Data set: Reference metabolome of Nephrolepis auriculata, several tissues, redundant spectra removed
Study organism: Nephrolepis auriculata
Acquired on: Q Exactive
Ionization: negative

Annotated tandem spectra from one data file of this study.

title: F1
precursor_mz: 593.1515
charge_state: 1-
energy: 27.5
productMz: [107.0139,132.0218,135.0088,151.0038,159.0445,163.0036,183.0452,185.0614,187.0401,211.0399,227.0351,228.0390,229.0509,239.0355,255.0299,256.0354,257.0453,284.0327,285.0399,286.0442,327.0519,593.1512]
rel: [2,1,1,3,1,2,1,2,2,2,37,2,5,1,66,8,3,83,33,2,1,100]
ion: [null,null,null,null,null,null,null,"C12H9O2-","C11H7O3-","C13H7O3-","C13H7O4-",null,"C13H9O4-",null,null,null,null,"C15H8O6-•",null,null,null,"C27H29O15- (precursor)"]
Call: C27H30O15, seen as [M-H]-. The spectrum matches kaempferol-3-O-rutinoside, c1(O)cc(O)c2c(=O)c(OC3OC(COC4OC(C)C(O)C(O)C4O)C(O)C(O)C3O)c(-c3ccc(O)cc3)oc2c1 (MSI level 2). Could also be Kaempferol-3-O-glucosyl(1-2)rhamnoside (CC1OC(Oc2c(-c3ccc(O)cc3)oc3cc(O)cc(O)c3c2=O)C(OC2OC(CO)C(O)C(O)C2O)C(O)C1O).

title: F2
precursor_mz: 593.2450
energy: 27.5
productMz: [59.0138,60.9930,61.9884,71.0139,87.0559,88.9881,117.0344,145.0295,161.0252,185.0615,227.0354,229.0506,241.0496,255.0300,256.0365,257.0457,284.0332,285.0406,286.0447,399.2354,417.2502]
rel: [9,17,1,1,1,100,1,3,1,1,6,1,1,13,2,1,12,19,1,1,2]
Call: Not annotated.

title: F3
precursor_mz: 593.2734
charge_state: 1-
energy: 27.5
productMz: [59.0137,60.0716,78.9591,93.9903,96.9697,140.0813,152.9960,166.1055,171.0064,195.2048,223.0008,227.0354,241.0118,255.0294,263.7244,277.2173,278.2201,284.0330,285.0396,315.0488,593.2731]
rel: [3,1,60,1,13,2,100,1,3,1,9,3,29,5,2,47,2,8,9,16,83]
ion: [null,null,"O3P-",null,"H2O4P-",null,"C3H6O5P-",null,null,null,null,null,"C6H10O8P-",null,null,"C18H29O2-",null,null,"C8H14O9P-","C9H16O10P-","C27H46O12P- (precursor)"]
Call: LPI 18:3, C27H47O12P, [M-H]-; lysophosphatidylinositol by its class-specific fragments. The chain is known only by its carbons and double bonds.

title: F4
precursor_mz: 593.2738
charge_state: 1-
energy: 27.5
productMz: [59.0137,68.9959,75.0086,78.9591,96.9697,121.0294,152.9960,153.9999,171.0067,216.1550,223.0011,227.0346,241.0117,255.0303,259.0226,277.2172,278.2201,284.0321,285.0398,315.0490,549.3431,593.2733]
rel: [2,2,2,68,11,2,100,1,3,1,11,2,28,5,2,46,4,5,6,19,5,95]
ion: [null,null,null,"O3P-","H2O4P-",null,"C3H6O5P-",null,null,null,"C6H8O7P-",null,"C6H10O8P-",null,null,"C18H29O2-",null,null,"C8H14O9P-","C9H16O10P-",null,"C27H46O12P- (precursor)"]
Call: Fragments are those of a lysophosphatidylinositol. Mass fits LPI 18:3, C27H47O12P, as [M-H]-.

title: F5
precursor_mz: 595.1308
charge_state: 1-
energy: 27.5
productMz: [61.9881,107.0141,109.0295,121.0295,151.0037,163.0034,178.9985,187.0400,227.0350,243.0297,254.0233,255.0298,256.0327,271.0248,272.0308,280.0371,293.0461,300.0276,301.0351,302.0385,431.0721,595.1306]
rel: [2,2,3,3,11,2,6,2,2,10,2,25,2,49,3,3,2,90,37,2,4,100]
ion: [null,null,null,null,null,null,null,null,null,"C13H7O5-",null,null,null,null,null,null,null,"C15H8O7-•",null,null,null,"C26H27O16- (precursor)"]
Call: Likely formula C26H28O16 ([M-H]-, ion C26H27O16-). (p = 0.97).
Possible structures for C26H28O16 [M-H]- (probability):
  Quercetin 3-sambubioside, O=c1c(OC2OC(CO)C(O)C(O)C2OC2OCC(O)C(O)C2O)c(-c2ccc(O)c(O)c2)oc2cc(O)cc(O)c12 20%
  O=c1c(OC2OC(CO)C(O)C(O)C2OC2OC(CO)C(O)C2O)c(-c2ccc(O)c(O)c2)oc2cc(O)cc(O)c12 10%
  O=c1c(OC2OC(CO)C(O)C2OC2OC(CO)C(O)C(O)C2O)c(-c2ccc(O)c(O)c2)oc2cc(O)cc(O)c12 4%
  none of these 66%

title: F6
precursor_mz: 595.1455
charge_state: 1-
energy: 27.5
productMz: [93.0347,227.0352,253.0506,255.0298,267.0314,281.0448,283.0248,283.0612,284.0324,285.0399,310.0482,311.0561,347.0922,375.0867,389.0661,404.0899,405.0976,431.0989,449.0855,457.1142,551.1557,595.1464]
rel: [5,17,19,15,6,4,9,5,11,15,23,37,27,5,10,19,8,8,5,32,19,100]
ion: ["C6H5O-","C13H7O4-","C15H9O4-",null,null,null,null,"C16H11O5-",null,null,null,"C17H11O6-",null,null,null,null,null,"C21H19O10-",null,"C23H21O10-",null,"C30H27O13- (precursor)"]
Call: Likely formula C30H28O13 ([M-H]-, ion C30H27O13-). (p = 1.00)

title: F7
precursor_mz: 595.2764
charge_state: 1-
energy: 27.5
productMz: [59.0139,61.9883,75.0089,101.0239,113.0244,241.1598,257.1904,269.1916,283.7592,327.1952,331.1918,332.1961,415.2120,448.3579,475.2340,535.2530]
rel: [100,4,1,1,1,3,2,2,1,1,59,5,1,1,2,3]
ion: ["C2H3O2-",null,null,null,null,null,null,null,null,null,"C20H27O4-",null,null,null,null,null]
Call: Composition C30H43O12-; not identified further. (p = 0.99)

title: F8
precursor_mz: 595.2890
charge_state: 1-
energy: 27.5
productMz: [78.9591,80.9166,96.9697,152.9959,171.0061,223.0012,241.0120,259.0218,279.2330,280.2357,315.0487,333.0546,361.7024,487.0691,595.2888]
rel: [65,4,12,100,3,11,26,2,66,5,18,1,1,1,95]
ion: ["O3P-",null,"H2O4P-","C3H6O5P-",null,"C6H8O7P-","C6H10O8P-",null,"C18H31O2-",null,"C9H16O10P-",null,null,null,"C27H48O12P- (precursor)"]
Call: Fragments are those of a lysophosphatidylinositol. Mass fits LPI 18:2, C27H49O12P, as [M-H]-.

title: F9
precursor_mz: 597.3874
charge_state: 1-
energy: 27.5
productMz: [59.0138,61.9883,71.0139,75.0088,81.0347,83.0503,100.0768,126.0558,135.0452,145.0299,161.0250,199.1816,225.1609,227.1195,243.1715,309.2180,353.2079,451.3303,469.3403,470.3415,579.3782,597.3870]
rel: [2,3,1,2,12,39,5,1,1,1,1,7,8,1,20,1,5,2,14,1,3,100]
ion: ["C2H3O2-",null,null,"C2H3O3-","C5H5O-","C5H7O-","C5H10NO-",null,null,null,null,"C11H23N2O-","C12H21N2O2-",null,"C12H23N2O3-",null,null,"C24H43N4O4-","C24H45N4O5-",null,"C30H51N4O7- (loss of H2O)","C30H53N4O8- (precursor)"]
Call: Likely formula C30H54N4O8 ([M-H]-, ion C30H53N4O8-). (p = 0.99).
Possible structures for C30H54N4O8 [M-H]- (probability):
  O=C(O)CCCCC(=O)NCCCCCCNC(=O)CCCCC(=O)NCCCCCCNC(=O)CCCCC(=O)O (in silico) 16%
  O=C(O)CCCCCNC(=O)CCCCCNC(=O)CCCCCNC(=O)CCCCCNC(=O)CCCCC(=O)O 7%
  none of these 77%

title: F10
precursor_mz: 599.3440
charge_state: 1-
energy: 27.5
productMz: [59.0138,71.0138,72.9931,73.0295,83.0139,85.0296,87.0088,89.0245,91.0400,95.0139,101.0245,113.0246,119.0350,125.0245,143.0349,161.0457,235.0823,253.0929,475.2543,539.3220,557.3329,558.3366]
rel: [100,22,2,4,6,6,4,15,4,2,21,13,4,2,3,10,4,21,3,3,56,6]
ion: ["C2H3O2-","C3H3O2-",null,null,"C4H3O2-","C4H5O2-",null,"C3H5O3-",null,null,"C4H5O3-","C5H5O3-",null,null,null,"C6H9O5-","C9H15O7-","C9H17O8-",null,null,null,null]
Call: Likely formula C31H52O11 ([M-H]-, ion C31H51O11-). (p = 0.95)

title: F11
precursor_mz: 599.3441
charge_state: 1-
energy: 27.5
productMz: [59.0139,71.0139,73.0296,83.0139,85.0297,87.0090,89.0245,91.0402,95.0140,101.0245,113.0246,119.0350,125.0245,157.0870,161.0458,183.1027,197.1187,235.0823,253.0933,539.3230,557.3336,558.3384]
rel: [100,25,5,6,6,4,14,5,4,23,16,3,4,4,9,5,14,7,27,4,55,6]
ion: ["C2H3O2-","C3H3O2-","C3H5O2-","C4H3O2-","C4H5O2-",null,"C3H5O3-","C3H7O3-",null,"C4H5O3-","C5H5O3-",null,null,null,"C6H9O5-","C10H15O3-","C11H17O3-","C9H15O7-","C9H17O8-","C29H47O9- (loss of C2H4O2)","C29H49O10- (loss of C2H2O)",null]
Call: Likely formula C31H52O11 ([M-H]-, ion C31H51O11-). (p = 0.95)

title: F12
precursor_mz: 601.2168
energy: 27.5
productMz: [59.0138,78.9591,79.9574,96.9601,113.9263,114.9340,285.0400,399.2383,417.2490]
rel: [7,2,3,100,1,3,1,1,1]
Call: No annotation.

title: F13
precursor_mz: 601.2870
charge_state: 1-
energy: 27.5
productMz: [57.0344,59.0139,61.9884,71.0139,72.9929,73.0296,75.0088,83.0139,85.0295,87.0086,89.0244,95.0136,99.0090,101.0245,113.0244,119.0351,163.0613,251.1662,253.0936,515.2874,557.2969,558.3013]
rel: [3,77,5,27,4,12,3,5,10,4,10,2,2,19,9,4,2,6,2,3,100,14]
ion: ["C3H5O-","C2H3O2-",null,"C3H3O2-","C2HO3-","C3H5O2-","C2H3O3-","C4H3O2-","C4H5O2-","C3H3O3-","C3H5O3-","C5H3O2-","C4H3O3-","C4H5O3-","C5H5O3-","C4H7O4-",null,null,null,"C26H43O10- (loss of C3H2O3)","C28H45O11- (loss of CO2)",null]
Call: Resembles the [M-H]- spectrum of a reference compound (C=C1C(OC2OC(CO)C(O)C(O)C2O)CC2C(C)(C)C(O)CCC2(C)C1CCC(C)=CCOC(=O)CC(=O)O, m/z 569.2967); the precursor differs by +O2. Likely C29H46O13, observed as [M-H]-. The formula is firmer than the structure.

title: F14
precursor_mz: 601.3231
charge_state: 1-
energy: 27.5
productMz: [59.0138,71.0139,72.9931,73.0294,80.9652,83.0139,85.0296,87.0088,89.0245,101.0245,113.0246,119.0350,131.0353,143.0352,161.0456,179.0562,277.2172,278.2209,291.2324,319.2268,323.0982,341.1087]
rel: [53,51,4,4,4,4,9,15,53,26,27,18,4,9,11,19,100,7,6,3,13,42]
ion: ["C2H3O2-","C3H3O2-",null,null,null,"C4H3O2-","C4H5O2-","C3H3O3-","C3H5O3-","C4H5O3-","C5H5O3-","C4H7O4-","C5H7O4-","C6H7O4-","C6H9O5-","C6H11O6-","C18H29O2-",null,null,null,null,null]
Call: Likely formula C30H50O12 ([M-H]-, ion C30H49O12-). (p = 0.98).
Possible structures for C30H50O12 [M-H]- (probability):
  CCC=CCC=CCC=CCCCCCCCC(=O)OCC1OC(OC2(CO)OC(CO)C(O)C2O)C(O)C(O)C1O 11%
  CCC=CCC=CCC=CCCCCCCCC(=O)OCC1OC(CO)(OC2OC(CO)C(O)C(O)C2O)C(O)C1O 4%
  none of these 85%

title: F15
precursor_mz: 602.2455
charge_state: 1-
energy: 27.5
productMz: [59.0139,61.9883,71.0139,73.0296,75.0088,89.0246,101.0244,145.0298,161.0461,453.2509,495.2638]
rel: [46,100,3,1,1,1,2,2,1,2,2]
ion: ["C2H3O2-",null,null,null,null,null,null,null,null,null,null]
Call: Tentative composition C27H40NO14-. (p = 0.51)

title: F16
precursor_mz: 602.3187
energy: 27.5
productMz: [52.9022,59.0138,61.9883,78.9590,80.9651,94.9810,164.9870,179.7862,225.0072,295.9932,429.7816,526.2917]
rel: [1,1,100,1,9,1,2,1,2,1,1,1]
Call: Unassigned.

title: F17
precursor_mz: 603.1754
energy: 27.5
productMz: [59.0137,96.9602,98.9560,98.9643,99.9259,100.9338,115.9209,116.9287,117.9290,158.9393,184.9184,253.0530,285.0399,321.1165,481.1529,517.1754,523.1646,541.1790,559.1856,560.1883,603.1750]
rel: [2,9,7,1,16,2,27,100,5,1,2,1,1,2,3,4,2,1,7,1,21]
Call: No annotation.

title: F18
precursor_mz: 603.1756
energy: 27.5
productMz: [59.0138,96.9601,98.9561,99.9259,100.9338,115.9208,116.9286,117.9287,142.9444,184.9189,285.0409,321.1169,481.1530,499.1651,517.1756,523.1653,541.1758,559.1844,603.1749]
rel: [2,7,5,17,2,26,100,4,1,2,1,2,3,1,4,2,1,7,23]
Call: Unassigned.

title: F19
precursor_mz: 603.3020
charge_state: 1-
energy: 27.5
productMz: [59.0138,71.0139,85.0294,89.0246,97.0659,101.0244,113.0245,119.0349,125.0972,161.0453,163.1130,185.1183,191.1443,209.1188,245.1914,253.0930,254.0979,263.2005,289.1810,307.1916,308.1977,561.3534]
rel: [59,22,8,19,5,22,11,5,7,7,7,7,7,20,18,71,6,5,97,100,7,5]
ion: ["C2H3O2-","C3H3O2-","C4H5O2-","C3H5O3-","C6H9O-","C4H5O3-","C5H5O3-","C4H7O4-","C8H13O-","C6H9O5-","C11H15O-","C10H17O3-","C13H19O-","C12H17O3-","C17H25O-","C9H17O8-",null,null,"C18H25O3-","C18H27O4-",null,null]
Call: Composition C29H47O13-; not identified further. (p = 0.95)

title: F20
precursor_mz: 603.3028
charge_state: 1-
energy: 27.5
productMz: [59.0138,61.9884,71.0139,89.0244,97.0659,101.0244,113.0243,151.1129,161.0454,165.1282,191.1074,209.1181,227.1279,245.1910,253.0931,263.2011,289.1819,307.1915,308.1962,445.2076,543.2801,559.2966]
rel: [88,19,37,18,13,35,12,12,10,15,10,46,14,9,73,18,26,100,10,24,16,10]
ion: ["C2H3O2-",null,"C3H3O2-","C3H5O3-","C6H9O-","C4H5O3-","C5H5O3-","C10H15O-","C6H9O5-","C11H17O-","C12H15O2-","C12H17O3-",null,"C17H25O-","C9H17O8-",null,"C18H25O3-","C18H27O4-",null,null,null,null]
Call: Composition C29H47O13-; not identified further. (p = 0.96)

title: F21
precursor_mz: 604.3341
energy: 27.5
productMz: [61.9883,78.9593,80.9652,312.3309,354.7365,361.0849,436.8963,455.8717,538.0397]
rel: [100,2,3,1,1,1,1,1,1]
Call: Unassigned.

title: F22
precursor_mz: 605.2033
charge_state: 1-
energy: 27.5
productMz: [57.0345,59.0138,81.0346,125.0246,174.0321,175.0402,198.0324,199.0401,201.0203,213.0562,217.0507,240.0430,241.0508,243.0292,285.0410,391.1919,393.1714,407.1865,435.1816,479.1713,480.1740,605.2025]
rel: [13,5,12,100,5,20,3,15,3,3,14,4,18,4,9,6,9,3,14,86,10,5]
ion: ["C3H5O-","C2H3O2-","C5H5O-","C6H5O3-",null,"C10H7O3-",null,"C12H7O3-",null,null,"C12H9O4-",null,"C14H9O4-",null,"C15H9O6-","C25H27O4-","C24H25O5-",null,"C26H27O6-","C27H27O8-",null,"C33H33O11- (precursor)"]
Call: Formula C33H34O11 ([M-H]-), rings plus double bonds: 17. No structure assigned.

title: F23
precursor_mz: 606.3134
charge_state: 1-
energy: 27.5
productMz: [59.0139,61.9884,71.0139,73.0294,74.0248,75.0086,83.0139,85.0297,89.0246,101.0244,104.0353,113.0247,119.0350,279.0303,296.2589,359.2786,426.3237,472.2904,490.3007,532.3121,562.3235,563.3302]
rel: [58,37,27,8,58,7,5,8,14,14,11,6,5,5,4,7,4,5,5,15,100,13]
ion: ["C2H3O2-",null,"C3H3O2-","C3H5O2-","C2H4NO2-","C2H3O3-","C4H3O2-","C4H5O2-","C3H5O3-","C4H5O3-","C3H6NO3-","C5H5O3-","C4H7O4-",null,null,null,"C24H44NO5-",null,null,null,"C27H48NO11- (loss of CO2)",null]
Call: Formula only (level 4): ion C28H48NO13-; adduct uncertain.

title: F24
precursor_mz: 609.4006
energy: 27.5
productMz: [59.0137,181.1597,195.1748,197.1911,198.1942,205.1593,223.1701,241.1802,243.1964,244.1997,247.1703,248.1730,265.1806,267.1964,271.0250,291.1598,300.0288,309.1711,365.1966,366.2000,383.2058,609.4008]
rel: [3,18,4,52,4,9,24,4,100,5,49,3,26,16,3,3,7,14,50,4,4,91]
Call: Unassigned.

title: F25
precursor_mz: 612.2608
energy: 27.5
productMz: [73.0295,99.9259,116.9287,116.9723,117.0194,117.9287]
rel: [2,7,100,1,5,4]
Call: Not annotated.
